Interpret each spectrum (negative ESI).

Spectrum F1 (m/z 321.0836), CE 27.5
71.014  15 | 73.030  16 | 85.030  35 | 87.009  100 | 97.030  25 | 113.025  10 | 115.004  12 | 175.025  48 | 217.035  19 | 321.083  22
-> Ion C12H17O10-, likely [M-H]- of C12H18O10; structure open. Confidence 0.99.
Chance of each structure for C12H18O10 [M-H]-: 0.18 Lepidimoic acid, CC1OC(O)C(OC2OC(C(=O)O)=CC(O)C2O)C(O)C1O; 0.06 CC(O)C(O)C(O)C(C=O)OC1OC(C(=O)O)=CC(O)C1O; 0.06 CC(O)C1OC(O)C(OC2OC(C(=O)O)=CC(O)C2O)C1O; 0.03 O=C1OC(C(O)CO)C(O)=C1OC1OC(CO)C(O)CC1O; 0.67 other
Peaks: 321.083 = C12H17O10- (precursor); 217.035 = C8H9O7-; 175.025 = C6H7O6-; 115.004 = C4H3O4-; 113.025 = C5H5O3-; 97.030 = C5H5O2-; 87.009 = C3H3O3-; 85.030 = C4H5O2-; 73.030 = C3H5O2-; 71.014 = C3H3O2-

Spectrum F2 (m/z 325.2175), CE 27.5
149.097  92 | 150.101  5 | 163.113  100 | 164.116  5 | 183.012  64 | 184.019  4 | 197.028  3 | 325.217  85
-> Ion C22H29O2-, likely [M-H]- of C22H30O2; structure open. Confidence 0.99.
Chance of each structure for C22H30O2 [M-H]-: 0.19 Cc1cc(Cc2cc(C)cc(C(C)(C)C)c2O)c(O)c(C(C)C)c1; 0.05 Cc1cc(Cc2cccc(C(C)(C)C)c2O)c(O)c(C(C)(C)C)c1; 0.04 Cc1cc(Cc2cc(C(C)(C)C)ccc2O)c(O)c(C(C)(C)C)c1; 0.03 Cc1cc(O)c(C(C)C)cc1Cc1cc(C(C)(C)C)c(O)cc1C; 0.03 Cc1cc(C(C)(C)C)cc(Cc2cc(C(C)(C)C)ccc2O)c1O (in silico); 0.66 other
Peaks: 325.217 = C22H29O2- (precursor); 163.113 = C11H15O-; 149.097 = C10H13O-

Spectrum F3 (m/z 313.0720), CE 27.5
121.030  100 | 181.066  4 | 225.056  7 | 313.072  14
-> Ion C17H13O6-, likely [M-H]- of C17H14O6; structure open. Confidence 0.98.
Peaks: 313.072 = C17H13O6- (precursor); 225.056 = C14H9O3-; 181.066 = C13H9O-; 121.030 = C7H5O2-

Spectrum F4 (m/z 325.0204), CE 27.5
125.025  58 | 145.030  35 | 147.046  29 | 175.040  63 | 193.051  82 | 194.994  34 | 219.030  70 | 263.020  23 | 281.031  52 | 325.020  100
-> Ion C13H9O10-, likely [M-H]- of C13H10O10; structure open. Confidence 0.78.
Chance of each structure for C13H10O10 [M-H]-: 0.21 O=C(O)C12CC3(C(=O)O)CC(C(=O)O)(C1=O)C(C(=O)O)(C2)C3=O; 0.79 other
Peaks: 325.020 = C13H9O10- (precursor); 281.031 = C12H9O8-; 263.020 = C12H7O7-; 219.030 = C11H7O5-; 193.051 = C10H9O4-; 175.040 = C10H7O3-; 147.046 = C9H7O2-; 145.030 = C9H5O2-; 125.025 = C6H5O3-

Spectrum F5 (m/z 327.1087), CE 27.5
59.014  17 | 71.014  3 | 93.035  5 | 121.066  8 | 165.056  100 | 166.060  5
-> Ion C15H19O8-, likely [M-H]- of C15H20O8; structure open. Confidence 0.99.
Peaks: 165.056 = C9H9O3-; 121.066 = C8H9O-; 93.035 = C6H5O-; 59.014 = C2H3O2-

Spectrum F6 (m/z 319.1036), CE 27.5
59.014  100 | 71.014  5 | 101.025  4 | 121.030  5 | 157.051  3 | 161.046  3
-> Composition C13H19O9-; not identified further. Confidence 1.00.
Peaks: 121.030 = C7H5O2-; 71.014 = C3H3O2-; 59.014 = C2H3O2-

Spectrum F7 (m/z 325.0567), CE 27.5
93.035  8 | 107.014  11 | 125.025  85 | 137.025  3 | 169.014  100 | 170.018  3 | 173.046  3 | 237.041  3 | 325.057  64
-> Ion C14H13O9-, likely [M-H]- of C14H14O9; structure open. Likely class: Benzene and substituted derivatives. Confidence 0.98.
Chance of each structure for C14H14O9 [M-H]-: 0.21 5-Galloylshikimic acid, O=C(O)C1=CC(O)C(O)C(OC(=O)c2cc(O)c(O)c(O)c2)C1; 0.07 O=C(O)C1=CC(O)C(OC(=O)c2cc(O)c(O)c(O)c2)C(O)C1; 0.72 other
Peaks: 325.057 = C14H13O9- (precursor); 169.014 = C7H5O5-; 125.025 = C6H5O3-; 93.035 = C6H5O-

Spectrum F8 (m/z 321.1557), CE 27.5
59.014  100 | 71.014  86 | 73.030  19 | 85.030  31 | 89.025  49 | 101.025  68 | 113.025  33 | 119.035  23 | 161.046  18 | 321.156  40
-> Composition C14H25O8-; not identified further. Confidence 1.00.
Peaks: 321.156 = C14H25O8- (precursor); 161.046 = C6H9O5-; 119.035 = C4H7O4-; 113.025 = C5H5O3-; 101.025 = C4H5O3-; 89.025 = C3H5O3-; 85.030 = C4H5O2-; 73.030 = C3H5O2-; 71.014 = C3H3O2-; 59.014 = C2H3O2-

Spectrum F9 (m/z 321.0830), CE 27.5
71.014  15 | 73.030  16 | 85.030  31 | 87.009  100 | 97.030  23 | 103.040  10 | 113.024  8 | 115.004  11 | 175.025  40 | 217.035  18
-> Ion C12H17O10-, likely [M-H]- of C12H18O10; structure open. Confidence 0.99.
Chance of each structure for C12H18O10 [M-H]-: 0.18 Lepidimoic acid, CC1OC(O)C(OC2OC(C(=O)O)=CC(O)C2O)C(O)C1O; 0.06 CC(O)C(O)C(O)C(C=O)OC1OC(C(=O)O)=CC(O)C1O; 0.06 CC(O)C1OC(O)C(OC2OC(C(=O)O)=CC(O)C2O)C1O; 0.03 O=C1OC(C(O)CO)C(O)=C1OC1OC(CO)C(O)CC1O; 0.67 other
Peaks: 217.035 = C8H9O7-; 175.025 = C6H7O6-; 115.004 = C4H3O4-; 113.024 = C5H5O3-; 103.040 = C4H7O3-; 97.030 = C5H5O2-; 87.009 = C3H3O3-; 85.030 = C4H5O2-; 73.030 = C3H5O2-; 71.014 = C3H3O2-

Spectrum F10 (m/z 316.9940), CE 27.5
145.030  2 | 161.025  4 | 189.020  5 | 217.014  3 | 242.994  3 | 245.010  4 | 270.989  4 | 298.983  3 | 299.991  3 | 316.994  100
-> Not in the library, but it fragments like Ellagic acid (O=c1oc2c(O)c(O)cc3c(=O)oc4c(O)c(O)cc1c4c23) offset by +15.9949 = +O. That gives C14H6O9 ([M-H]-). Most simply an extra oxygen (hydroxylated or oxidized form), position undetermined. The link is tentative.

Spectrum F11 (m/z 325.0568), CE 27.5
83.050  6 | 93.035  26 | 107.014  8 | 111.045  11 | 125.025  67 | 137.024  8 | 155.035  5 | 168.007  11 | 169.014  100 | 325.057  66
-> Ion C14H13O9-, likely [M-H]- of C14H14O9; structure open. Confidence 0.99.
Chance of each structure for C14H14O9 [M-H]-: 0.21 5-Galloylshikimic acid, O=C(O)C1=CC(O)C(O)C(OC(=O)c2cc(O)c(O)c(O)c2)C1; 0.07 O=C(O)C1=CC(O)C(OC(=O)c2cc(O)c(O)c(O)c2)C(O)C1; 0.72 other
Peaks: 325.057 = C14H13O9- (precursor); 169.014 = C7H5O5-; 168.007 = C7H4O5-•; 155.035 = C7H7O4-; 137.024 = C7H5O3-; 125.025 = C6H5O3-; 111.045 = C6H7O2-; 93.035 = C6H5O-; 83.050 = C5H7O-

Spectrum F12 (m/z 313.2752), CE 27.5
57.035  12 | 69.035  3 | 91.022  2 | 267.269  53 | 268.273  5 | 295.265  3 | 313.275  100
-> Composition C19H37O3-; not identified further. Confidence 1.00.
Peaks: 313.275 = C19H37O3- (precursor); 295.265 = C19H35O2-; 267.269 = C18H35O-; 69.035 = C4H5O-; 57.035 = C3H5O-

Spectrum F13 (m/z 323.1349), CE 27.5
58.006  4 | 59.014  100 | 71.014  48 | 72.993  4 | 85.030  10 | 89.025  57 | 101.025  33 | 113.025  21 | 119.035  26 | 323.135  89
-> Composition C13H23O9-; not identified further. Confidence 1.00.
Peaks: 323.135 = C13H23O9- (precursor); 119.035 = C4H7O4-; 113.025 = C5H5O3-; 101.025 = C4H5O3-; 89.025 = C3H5O3-; 85.030 = C4H5O2-; 72.993 = C2HO3-; 71.014 = C3H3O2-; 59.014 = C2H3O2-

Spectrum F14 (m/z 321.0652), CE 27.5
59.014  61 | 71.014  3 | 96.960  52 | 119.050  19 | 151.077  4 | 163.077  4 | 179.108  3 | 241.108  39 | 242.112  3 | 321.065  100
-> Ion C12H17O8S-, likely [M-H]- of C12H18O8S; structure open. Confidence 0.98.
Peaks: 321.065 = C12H17O8S- (precursor); 241.108 = C12H17O5-; 179.108 = C11H15O2-; 163.077 = C10H11O2-; 151.077 = C9H11O2-; 119.050 = C8H7O-; 96.960 = HO4S-; 71.014 = C3H3O2-; 59.014 = C2H3O2-

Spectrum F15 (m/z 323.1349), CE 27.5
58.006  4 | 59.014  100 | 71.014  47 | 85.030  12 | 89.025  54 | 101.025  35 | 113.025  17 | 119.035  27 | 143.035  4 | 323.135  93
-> Composition C13H23O9-; not identified further. Confidence 1.00.
Peaks: 323.135 = C13H23O9- (precursor); 119.035 = C4H7O4-; 113.025 = C5H5O3-; 101.025 = C4H5O3-; 89.025 = C3H5O3-; 85.030 = C4H5O2-; 71.014 = C3H3O2-; 59.014 = C2H3O2-

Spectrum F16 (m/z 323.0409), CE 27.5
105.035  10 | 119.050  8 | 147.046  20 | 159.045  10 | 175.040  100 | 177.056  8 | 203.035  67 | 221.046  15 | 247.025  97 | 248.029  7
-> Ion C14H11O9-, likely [M-H]- of C14H12O9; structure open. Confidence 0.96.
Peaks: 247.025 = C12H7O6-; 221.046 = C11H9O5-; 203.035 = C11H7O4-; 177.056 = C10H9O3-; 175.040 = C10H7O3-; 159.045 = C10H7O2-; 147.046 = C9H7O2-; 119.050 = C8H7O-; 105.035 = C7H5O-

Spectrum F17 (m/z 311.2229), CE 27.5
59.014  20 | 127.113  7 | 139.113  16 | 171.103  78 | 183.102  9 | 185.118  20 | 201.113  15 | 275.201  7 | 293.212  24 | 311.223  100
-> Composition C18H31O4-; not identified further. Confidence 1.00.
Peaks: 311.223 = C18H31O4- (precursor); 293.212 = C18H29O3-; 275.201 = C18H27O2-; 201.113 = C10H17O4-; 185.118 = C10H17O3-; 183.102 = C10H15O3-; 171.103 = C9H15O3-; 139.113 = C9H15O-; 127.113 = C8H15O-; 59.014 = C2H3O2-

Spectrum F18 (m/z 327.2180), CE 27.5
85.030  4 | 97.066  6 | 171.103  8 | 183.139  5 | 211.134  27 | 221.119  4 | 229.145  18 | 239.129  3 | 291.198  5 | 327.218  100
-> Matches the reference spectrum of FA 18:2;O3: C18H32O5, ion [M-H]-.
Peaks: 327.218 = C18H31O5- (precursor); 291.198 = C18H27O3-; 239.129 = C13H19O4-; 229.145 = C12H21O4-; 211.134 = C12H19O3-; 183.139 = C11H19O2-; 171.103 = C9H15O3-; 97.066 = C6H9O-; 85.030 = C4H5O2-

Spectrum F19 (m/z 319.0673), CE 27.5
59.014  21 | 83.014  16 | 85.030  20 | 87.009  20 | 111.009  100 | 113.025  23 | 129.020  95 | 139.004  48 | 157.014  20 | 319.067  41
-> Ion C12H15O10-, likely [M-H]- of C12H16O10; structure open. Confidence 0.99.
Peaks: 319.067 = C12H15O10- (precursor); 157.014 = C6H5O5-; 129.020 = C5H5O4-; 113.025 = C5H5O3-; 111.009 = C5H3O3-; 87.009 = C3H3O3-; 85.030 = C4H5O2-; 83.014 = C4H3O2-; 59.014 = C2H3O2-

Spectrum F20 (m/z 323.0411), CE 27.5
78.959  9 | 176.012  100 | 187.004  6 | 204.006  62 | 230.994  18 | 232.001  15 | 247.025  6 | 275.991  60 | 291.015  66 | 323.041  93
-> Ion C14H11O9-, likely [M-H]- of C14H12O9; structure open. Confidence 0.99.
Peaks: 323.041 = C14H11O9- (precursor); 291.015 = C13H7O8-; 247.025 = C12H7O6-

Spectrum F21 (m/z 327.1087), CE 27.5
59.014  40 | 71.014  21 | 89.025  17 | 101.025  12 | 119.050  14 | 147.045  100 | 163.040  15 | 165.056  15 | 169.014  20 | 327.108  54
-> Ion C15H19O8-, likely [M-H]- of C15H20O8; structure open. Confidence 0.96.
Chance of each structure for C15H20O8 [M-H]-: 0.22 O=C(O)C(Cc1ccccc1)OC1OC(CO)C(O)C(O)C1O (in silico); 0.78 other
Peaks: 327.108 = C15H19O8- (precursor); 169.014 = C7H5O5-; 165.056 = C9H9O3-; 163.040 = C9H7O3-; 147.045 = C9H7O2-; 119.050 = C8H7O-; 101.025 = C4H5O3-; 89.025 = C3H5O3-; 71.014 = C3H3O2-; 59.014 = C2H3O2-

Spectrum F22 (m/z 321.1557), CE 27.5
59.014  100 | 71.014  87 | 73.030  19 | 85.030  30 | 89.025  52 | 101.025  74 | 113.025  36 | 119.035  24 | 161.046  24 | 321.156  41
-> Composition C14H25O8-; not identified further. Confidence 1.00.
Peaks: 321.156 = C14H25O8- (precursor); 161.046 = C6H9O5-; 119.035 = C4H7O4-; 113.025 = C5H5O3-; 101.025 = C4H5O3-; 89.025 = C3H5O3-; 85.030 = C4H5O2-; 73.030 = C3H5O2-; 71.014 = C3H3O2-; 59.014 = C2H3O2-

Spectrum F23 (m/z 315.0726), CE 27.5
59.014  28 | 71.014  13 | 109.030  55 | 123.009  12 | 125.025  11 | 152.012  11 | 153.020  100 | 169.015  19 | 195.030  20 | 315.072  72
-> C13H15O9- fits the precursor and fragments; [M-H]- of C13H16O9. Structure not assigned.
Peaks: 315.072 = C13H15O9- (precursor); 195.030 = C9H7O5-; 169.015 = C7H5O5-; 153.020 = C7H5O4-; 152.012 = C7H4O4-•; 125.025 = C6H5O3-; 109.030 = C6H5O2-; 71.014 = C3H3O2-; 59.014 = C2H3O2-

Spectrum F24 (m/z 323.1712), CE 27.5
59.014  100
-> Composition C14H27O8-; not identified further. Confidence 1.00.
Peaks: 59.014 = C2H3O2-

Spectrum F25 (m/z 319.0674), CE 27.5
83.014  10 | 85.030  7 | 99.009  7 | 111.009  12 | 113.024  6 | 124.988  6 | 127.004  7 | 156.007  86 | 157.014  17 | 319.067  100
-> Ion C12H15O10-, likely [M-H]- of C12H16O10; structure open. Confidence 0.98.
Peaks: 319.067 = C12H15O10- (precursor); 157.014 = C6H5O5-; 156.007 = C6H4O5-•; 127.004 = C5H3O4-; 113.024 = C5H5O3-; 111.009 = C5H3O3-; 99.009 = C4H3O3-; 85.030 = C4H5O2-; 83.014 = C4H3O2-

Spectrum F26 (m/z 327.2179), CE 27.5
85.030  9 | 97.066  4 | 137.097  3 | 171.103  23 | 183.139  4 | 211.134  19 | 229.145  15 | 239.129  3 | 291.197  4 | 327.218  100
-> FA 18:2;O3, C18H32O5, [M-H]- (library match). (fatty acid).
Peaks: 327.218 = C18H31O5- (precursor); 291.197 = C18H27O3-; 239.129 = C13H19O4-; 229.145 = C12H21O4-; 211.134 = C12H19O3-; 183.139 = C11H19O2-; 171.103 = C9H15O3-; 97.066 = C6H9O-; 85.030 = C4H5O2-

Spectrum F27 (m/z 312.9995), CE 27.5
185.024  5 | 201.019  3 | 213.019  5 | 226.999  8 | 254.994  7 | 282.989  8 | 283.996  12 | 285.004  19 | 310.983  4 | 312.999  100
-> Ion C15H5O8-, likely [M-H]- of C15H6O8; structure open. Confidence 0.99.
Chance of each structure for C15H6O8 [M-H]-: 0.13 O=c1oc2c3c(cc4c(=O)oc5c(O)c(O)cc1c5c24)OCO3; 0.87 other

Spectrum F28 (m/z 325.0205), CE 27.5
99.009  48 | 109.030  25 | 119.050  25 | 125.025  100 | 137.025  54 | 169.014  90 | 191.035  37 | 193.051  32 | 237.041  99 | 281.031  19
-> Best ion formula, uncertain: C13H9O10-. Confidence 0.80.
Peaks: 281.031 = C12H9O8-; 237.041 = C11H9O6-; 193.051 = C10H9O4-; 191.035 = C10H7O4-; 169.014 = C7H5O5-; 137.025 = C7H5O3-; 125.025 = C6H5O3-; 109.030 = C6H5O2-; 99.009 = C4H3O3-

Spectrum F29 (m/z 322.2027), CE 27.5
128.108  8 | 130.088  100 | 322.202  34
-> Ion C18H28NO4-, likely [M-H]- of C18H29NO4; structure open. Likely class: Carboxylic acids and derivatives. Confidence 0.98.
Chance of each structure for C18H29NO4 [M-H]-: 0.30 JA-L-Ile, CCC=CCC1C(=O)CCC1CC(=O)NC(C(=O)O)C(C)CC; 0.13 CCC=CCC1C(=O)CCC1CC(=O)NC(CC(C)C)C(=O)O; 0.57 other
Peaks: 322.202 = C18H28NO4- (precursor); 130.088 = C6H12NO2-; 128.108 = C7H14NO-

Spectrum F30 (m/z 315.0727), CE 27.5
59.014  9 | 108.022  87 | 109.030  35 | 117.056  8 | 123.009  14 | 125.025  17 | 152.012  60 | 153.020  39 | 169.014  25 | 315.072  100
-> Ion C13H15O9-, likely [M-H]- of C13H16O9; structure open. Confidence 0.94.
Chance of each structure for C13H16O9 [M-H]-: 0.15 gentisic acid 5-O-beta-glucoside, O=C(O)c1cc(OC2OC(CO)C(O)C(O)C2O)ccc1O; 0.04 Protocatechuic acid 4-O-beta-glucoside, O=C(O)c1ccc(OC2OC(CO)C(O)C(O)C2O)c(O)c1; 0.03 2,3-dihydroxybenzoic acid 3-O-glucoside, O=C(O)c1cccc(OC2OC(CO)C(O)C(O)C2O)c1O; 0.03 2,5-dihydroxybenzoic acid 2-O-glucoside, O=C(O)c1cc(O)ccc1OC1OC(CO)C(O)C(O)C1O; 0.75 other
Peaks: 315.072 = C13H15O9- (precursor); 169.014 = C7H5O5-; 153.020 = C7H5O4-; 152.012 = C7H4O4-•; 125.025 = C6H5O3-; 117.056 = C5H9O3-; 109.030 = C6H5O2-; 108.022 = C6H4O2-•; 59.014 = C2H3O2-

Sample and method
Species named by the depositors: Punica granatum
Mass spectrometer: Q Exactive
Dataset: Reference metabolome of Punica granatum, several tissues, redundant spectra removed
